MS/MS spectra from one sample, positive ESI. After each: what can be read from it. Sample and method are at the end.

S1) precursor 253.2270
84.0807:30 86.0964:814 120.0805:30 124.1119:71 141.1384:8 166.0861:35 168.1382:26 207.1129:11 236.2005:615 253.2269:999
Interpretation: Peaks explained: 236.2005 C15H26NO+, 124.1119 C8H14N+, 86.0964 C5H12N+. The ion is C15H29N2O+. Retention 44 s.

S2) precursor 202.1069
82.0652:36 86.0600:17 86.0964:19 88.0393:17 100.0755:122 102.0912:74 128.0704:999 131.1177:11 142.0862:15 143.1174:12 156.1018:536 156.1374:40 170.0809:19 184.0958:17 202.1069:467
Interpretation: Peaks explained: 156.1018 C8H14NO2+, 128.0704 C6H10NO2+. The ion is C9H16NO4+. Likely class: Carboxylic acids and derivatives. Retention 33 s.

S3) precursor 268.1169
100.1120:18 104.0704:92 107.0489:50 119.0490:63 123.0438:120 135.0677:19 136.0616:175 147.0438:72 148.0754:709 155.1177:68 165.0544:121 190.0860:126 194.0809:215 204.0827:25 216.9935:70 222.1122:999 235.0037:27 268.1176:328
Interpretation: Assigned ions: 222.1122 C12H16NO3+, 194.0809 C10H12NO3+, 148.0754 C9H10NO+. Ion C13H18NO5+, likely [M+H]+ of C13H17NO5; structure open. Likely class: Carboxylic acids and derivatives. Retention 29 s.
Candidates for C13H17NO5 [M+H]+, with the chance of each: 0.18 2-[(2-ethoxyacetyl)amino]-3-(4-hydroxyphenyl)propanoic acid, CCOCC(=O)NC(Cc1ccc(O)cc1)C(=O)O; 0.03 CCOC(=O)CNC(Cc1ccc(O)cc1)C(=O)O (in silico); 0.79 none of these

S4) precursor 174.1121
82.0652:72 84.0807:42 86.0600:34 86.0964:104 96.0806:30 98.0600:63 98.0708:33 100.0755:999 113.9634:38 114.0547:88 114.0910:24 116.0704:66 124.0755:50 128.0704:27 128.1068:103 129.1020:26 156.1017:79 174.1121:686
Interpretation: Assigned ions: 128.1068 C7H14NO+, 114.0547 C5H8NO2+, 100.0755 C5H10NO+, 86.0964 C5H12N+. Ion C8H16NO3+, likely [M+H]+ of C8H15NO3; structure open. Retention 23 s.
Candidates for C8H15NO3 [M+H]+, with the chance of each: 0.27 CC(=O)CC(C)NC(C)C(=O)O; 0.73 none of these

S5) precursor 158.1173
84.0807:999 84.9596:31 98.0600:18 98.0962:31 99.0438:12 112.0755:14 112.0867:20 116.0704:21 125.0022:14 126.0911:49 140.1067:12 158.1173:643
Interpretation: Main product ions: 126.0911 C7H12NO+, 84.0807 C5H10N+. The ion is C8H16NO2+. Retention 24 s.

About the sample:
Source: Homo sapiens
Mass spectrometer: Q Exactive
Preparation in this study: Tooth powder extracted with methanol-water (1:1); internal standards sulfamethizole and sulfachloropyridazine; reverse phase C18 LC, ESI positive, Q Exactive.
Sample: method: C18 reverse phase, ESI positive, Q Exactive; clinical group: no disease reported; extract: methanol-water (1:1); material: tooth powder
Project: phase2 1000 teeth
Tags: Teeth, Stains
Accession: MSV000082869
